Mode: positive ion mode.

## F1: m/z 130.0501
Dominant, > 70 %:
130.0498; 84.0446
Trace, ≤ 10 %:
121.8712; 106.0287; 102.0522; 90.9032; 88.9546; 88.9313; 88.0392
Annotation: Ion formula C5H8NO3+; adduct and structure open. Estimated probability 0.99. Retention time: 27 s.
Possible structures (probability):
1-Pyrroline-4-hydroxy-2-carboxylate, O=C(O)C1=NCC(O)C1 as [M+H]+, p=12%
glutamic acid, NC(CCC(=O)O)C(=O)O as [M+H-H2O]+, p=6%
Pyroglutamic acid, O=C1CCC(C(=O)O)N1 as [M+H]+, p=5%
something else, p=77%
Peak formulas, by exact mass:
84.0446 C4H6NO+
88.0392 C3H6NO2+
130.0498 C5H8NO3+ (precursor)

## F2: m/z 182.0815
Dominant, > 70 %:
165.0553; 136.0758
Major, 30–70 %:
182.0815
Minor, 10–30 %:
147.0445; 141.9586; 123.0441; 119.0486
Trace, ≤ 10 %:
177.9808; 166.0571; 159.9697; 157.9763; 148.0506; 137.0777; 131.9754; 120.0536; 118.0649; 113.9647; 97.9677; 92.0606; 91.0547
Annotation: C9H11NO3, seen as [M+H]+. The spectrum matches Tyrosine, NC(Cc1ccc(O)cc1)C(=O)O (MSI level 2). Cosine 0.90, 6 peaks. Retention time: 30 s.
Peak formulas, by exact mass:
91.0547 C7H7+
119.0486 C8H7O+
123.0441 C7H7O2+
136.0758 C8H10NO+
147.0445 C9H7O2+
165.0553 C9H9O3+
182.0815 C9H12NO3+ (precursor)

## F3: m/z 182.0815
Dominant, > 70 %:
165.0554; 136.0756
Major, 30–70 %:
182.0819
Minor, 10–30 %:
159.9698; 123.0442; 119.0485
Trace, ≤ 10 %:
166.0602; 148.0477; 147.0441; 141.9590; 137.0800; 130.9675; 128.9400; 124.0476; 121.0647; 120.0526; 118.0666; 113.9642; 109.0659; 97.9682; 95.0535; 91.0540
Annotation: Ion formula C9H12NO3+; adduct and structure open. Estimated probability 1.00. Retention time: 32 s.
Peak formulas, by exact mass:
91.0540 C7H7+
119.0485 C8H7O+
123.0442 C7H7O2+
136.0756 C8H10NO+
147.0441 C9H7O2+
165.0554 C9H9O3+
182.0819 C9H12NO3+ (precursor)

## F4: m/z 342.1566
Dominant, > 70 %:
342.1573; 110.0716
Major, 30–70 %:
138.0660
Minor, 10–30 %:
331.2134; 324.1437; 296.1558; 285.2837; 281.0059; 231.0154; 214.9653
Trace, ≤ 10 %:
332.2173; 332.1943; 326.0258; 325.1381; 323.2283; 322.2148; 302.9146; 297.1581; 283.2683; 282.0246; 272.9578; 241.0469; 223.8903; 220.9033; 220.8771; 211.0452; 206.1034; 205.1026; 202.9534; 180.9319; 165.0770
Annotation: Ion formula C17H20N5O3+; adduct and structure open. Likely class: Carboxylic acids and derivatives. Estimated probability 0.99. Retention time: 99 s.
Peak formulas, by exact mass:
110.0716 C5H8N3+
138.0660 C6H8N3O+
165.0770 C7H9N4O+
206.1034 C9H12N5O+
342.1573 C17H20N5O3+ (precursor)

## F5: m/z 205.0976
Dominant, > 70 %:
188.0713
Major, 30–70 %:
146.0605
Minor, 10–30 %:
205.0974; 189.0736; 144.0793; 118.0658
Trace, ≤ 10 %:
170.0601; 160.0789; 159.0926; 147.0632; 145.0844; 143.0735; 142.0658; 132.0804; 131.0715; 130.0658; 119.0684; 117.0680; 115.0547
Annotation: [M+H]+, C11H12N2O2, NC(Cc1c[nH]c2ccccc12)C(=O)O, Tryptophan [level 2] The spectrum does not separate it from O=C(O)CNCc1c[nH]c2ccccc12. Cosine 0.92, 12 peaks. Retention time: 127 s.
Peak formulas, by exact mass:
115.0547 C9H7+
118.0658 C8H8N+
130.0658 C9H8N+
132.0804 C9H10N+
142.0658 C10H8N+
146.0605 C9H8NO+
159.0926 C10H11N2+
170.0601 C11H8NO+
188.0713 C11H10NO2+
205.0974 C11H13N2O2+ (precursor)

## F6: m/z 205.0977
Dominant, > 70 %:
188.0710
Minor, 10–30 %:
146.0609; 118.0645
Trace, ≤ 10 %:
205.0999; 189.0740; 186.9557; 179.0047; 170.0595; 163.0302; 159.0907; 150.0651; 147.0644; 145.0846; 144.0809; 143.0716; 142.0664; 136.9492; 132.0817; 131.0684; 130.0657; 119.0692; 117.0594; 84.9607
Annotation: Putatively Tryptophan (C11H12N2O2, [M+H]+): c1cccc2c(CC(N)C(=O)O)c[nH]c12 Alternative with the same formula: O=C(O)CNCc1c[nH]c2ccccc12. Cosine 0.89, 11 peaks. Retention time: 128 s.
Peak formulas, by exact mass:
118.0645 C8H8N+
130.0657 C9H8N+
132.0817 C9H10N+
144.0809 C10H10N+
146.0609 C9H8NO+
170.0595 C11H8NO+
188.0710 C11H10NO2+

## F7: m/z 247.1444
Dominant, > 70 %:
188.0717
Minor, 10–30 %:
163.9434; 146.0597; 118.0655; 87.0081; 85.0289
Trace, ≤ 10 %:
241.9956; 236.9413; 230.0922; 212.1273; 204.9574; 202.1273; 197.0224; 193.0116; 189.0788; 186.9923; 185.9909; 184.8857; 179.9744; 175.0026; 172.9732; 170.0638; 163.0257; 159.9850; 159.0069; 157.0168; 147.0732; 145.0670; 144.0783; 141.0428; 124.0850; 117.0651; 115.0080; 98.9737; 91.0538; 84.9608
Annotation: Ion formula C14H19N2O2+; adduct and structure open. Estimated probability 0.98. Retention time: 142 s.
Peak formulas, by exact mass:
85.0289 C4H5O2+
91.0538 C7H7+
117.0651 C4H9N2O2+
118.0655 C8H8N+
146.0597 C9H8NO+
188.0717 C11H10NO2+

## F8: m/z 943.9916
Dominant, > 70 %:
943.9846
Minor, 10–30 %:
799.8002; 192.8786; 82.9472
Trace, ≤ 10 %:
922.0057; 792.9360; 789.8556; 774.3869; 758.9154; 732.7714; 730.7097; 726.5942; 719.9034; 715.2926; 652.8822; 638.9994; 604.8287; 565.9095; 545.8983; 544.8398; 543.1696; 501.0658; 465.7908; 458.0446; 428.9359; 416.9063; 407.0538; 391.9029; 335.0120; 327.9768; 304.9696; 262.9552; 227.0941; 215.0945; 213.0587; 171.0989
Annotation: Unassigned. Retention time: 154 s.

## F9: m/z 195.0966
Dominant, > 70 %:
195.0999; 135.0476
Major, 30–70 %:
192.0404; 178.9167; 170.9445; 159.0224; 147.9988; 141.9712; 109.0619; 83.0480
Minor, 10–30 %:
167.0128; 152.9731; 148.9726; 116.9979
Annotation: Not annotated. Retention time: 218 s.

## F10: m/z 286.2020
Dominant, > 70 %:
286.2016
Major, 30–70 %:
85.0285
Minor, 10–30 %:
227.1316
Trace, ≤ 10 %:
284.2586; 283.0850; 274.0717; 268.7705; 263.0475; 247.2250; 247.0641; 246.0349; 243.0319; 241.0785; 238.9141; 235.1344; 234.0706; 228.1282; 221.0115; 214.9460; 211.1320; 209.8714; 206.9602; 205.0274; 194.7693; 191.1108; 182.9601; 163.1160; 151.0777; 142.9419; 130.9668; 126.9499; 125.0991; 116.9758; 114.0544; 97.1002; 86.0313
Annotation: Ion formula C15H28NO4+; adduct and structure open. Likely class: Fatty Acyls. Estimated probability 1.00. Retention time: 225 s.
Peak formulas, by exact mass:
85.0285 C4H5O2+
286.2016 C15H28NO4+ (precursor)

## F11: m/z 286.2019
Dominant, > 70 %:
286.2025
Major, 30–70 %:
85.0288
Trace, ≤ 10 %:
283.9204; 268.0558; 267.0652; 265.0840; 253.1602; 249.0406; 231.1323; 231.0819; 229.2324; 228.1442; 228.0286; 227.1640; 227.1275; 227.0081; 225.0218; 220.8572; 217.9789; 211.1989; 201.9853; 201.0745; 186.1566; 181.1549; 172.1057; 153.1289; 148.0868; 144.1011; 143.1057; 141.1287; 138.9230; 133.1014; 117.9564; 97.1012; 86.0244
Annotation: Level 3: CAR 8:1 | C15H27NO4 | [M+H]+. Retention time: 226 s.
Peak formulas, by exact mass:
85.0288 C4H5O2+
86.0244 C3H4NO2+
144.1011 C7H14NO2+
227.1275 C12H19O4+
286.2025 C15H28NO4+ (precursor)

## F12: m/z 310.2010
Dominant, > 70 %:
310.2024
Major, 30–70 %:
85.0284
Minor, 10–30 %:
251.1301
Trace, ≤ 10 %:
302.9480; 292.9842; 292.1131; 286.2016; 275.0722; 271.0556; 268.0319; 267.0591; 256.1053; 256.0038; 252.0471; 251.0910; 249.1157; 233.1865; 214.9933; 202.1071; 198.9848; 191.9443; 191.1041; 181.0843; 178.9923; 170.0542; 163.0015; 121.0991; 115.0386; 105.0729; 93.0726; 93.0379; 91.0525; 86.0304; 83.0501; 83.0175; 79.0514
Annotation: Ion formula C17H28NO4+; adduct and structure open. Estimated probability 0.97. Retention time: 261 s.
Peak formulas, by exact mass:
83.0501 C5H7O+
85.0284 C4H5O2+
115.0386 C5H7O3+
202.1071 C9H16NO4+
310.2024 C17H28NO4+ (precursor)

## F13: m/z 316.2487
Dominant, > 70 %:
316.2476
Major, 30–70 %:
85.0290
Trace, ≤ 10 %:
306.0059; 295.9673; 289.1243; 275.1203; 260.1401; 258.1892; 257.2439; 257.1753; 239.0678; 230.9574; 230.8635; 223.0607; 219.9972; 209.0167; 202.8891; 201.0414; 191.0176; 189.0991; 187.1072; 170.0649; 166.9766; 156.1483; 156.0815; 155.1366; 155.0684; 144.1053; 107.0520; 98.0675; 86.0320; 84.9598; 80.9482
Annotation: Ion formula C17H34NO4+; adduct and structure open. Estimated probability 1.00. Retention time: 327 s.
Peak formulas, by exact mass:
85.0290 C4H5O2+
257.1753 C14H25O4+
316.2476 C17H34NO4+ (precursor)

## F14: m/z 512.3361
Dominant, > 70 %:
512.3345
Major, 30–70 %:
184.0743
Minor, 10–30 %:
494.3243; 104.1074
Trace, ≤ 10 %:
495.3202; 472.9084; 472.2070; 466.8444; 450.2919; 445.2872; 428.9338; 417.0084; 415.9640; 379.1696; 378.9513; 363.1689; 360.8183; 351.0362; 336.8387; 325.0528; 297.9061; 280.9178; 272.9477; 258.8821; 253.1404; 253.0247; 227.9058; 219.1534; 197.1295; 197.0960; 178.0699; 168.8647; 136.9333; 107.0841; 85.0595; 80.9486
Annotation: Ion formula C24H51NO8P+; adduct and structure open. Likely class: Glycerophospholipids. Estimated probability 0.96. Retention time: 347 s.
Peak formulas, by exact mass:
104.1074 C5H14NO+
184.0743 C5H15NO4P+
197.0960 C14H13O+
197.1295 C8H22O3P+
494.3243 C24H49NO7P+
512.3345 C24H51NO8P+ (precursor)

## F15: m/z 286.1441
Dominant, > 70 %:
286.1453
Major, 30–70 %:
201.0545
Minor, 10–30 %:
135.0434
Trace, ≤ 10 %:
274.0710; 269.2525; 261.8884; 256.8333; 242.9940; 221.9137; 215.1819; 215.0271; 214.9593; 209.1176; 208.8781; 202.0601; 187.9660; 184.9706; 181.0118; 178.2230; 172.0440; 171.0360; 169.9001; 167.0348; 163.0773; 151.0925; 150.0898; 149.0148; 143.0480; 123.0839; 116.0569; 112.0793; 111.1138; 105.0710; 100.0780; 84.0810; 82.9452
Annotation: Ion formula C17H20NO3+; adduct and structure open. Estimated probability 1.00. Retention time: 380 s.
Peak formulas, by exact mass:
135.0434 C8H7O2+
201.0545 C12H9O3+
286.1453 C17H20NO3+ (precursor)

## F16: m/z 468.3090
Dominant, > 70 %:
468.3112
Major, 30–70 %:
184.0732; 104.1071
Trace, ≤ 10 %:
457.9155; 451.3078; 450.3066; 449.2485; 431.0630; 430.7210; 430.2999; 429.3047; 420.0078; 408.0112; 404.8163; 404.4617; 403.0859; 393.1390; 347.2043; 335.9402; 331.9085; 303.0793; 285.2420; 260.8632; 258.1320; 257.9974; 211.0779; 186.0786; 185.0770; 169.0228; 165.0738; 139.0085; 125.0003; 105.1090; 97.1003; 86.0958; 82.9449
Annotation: LPC 14:0, C22H46NO7P, [M+H]+; lysophosphatidylcholine by its class-specific fragments. The spectrum gives chain length, not branching or attachment site. Retention time: 416 s.
Peak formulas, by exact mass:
86.0958 C5H12N+
104.1071 C5H14NO+
125.0003 C2H6O4P+
184.0732 C5H15NO4P+
285.2420 C17H33O3+
468.3112 C22H47NO7P+ (precursor)

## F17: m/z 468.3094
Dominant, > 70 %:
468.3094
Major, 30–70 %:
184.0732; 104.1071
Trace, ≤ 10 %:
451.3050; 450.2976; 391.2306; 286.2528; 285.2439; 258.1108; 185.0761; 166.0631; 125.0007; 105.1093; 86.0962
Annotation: Level 3: LPC 14:0 | C22H46NO7P | [M+H]+. Retention time: 417 s.
Peak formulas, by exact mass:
86.0962 C5H12N+
104.1071 C5H14NO+
125.0007 C2H6O4P+
184.0732 C5H15NO4P+
285.2439 C17H33O3+
450.2976 C22H45NO6P+
468.3094 C22H47NO7P+ (precursor)

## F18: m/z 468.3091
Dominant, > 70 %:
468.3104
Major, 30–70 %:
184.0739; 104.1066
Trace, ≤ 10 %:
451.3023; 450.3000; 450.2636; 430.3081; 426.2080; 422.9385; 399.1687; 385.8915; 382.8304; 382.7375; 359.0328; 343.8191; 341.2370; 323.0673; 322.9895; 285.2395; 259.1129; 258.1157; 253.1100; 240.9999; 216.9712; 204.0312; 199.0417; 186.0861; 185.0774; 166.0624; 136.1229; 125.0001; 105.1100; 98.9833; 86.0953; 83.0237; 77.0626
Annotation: Level 3: LPC 14:0 | C22H46NO7P | [M+H]+. Retention time: 418 s.
Peak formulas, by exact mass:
104.1066 C5H14NO+
125.0001 C2H6O4P+
184.0739 C5H15NO4P+
450.3000 C22H45NO6P+
468.3104 C22H47NO7P+ (precursor)

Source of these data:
Species: Homo sapiens
Mass spectrometer: maXis 4G
Preparation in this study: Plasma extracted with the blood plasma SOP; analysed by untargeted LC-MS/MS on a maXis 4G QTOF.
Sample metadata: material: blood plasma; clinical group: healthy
Data set: Nobel twin study blood plasma
Tags: blood, serum, twins, NAFLD, Cirrhosis
Accession: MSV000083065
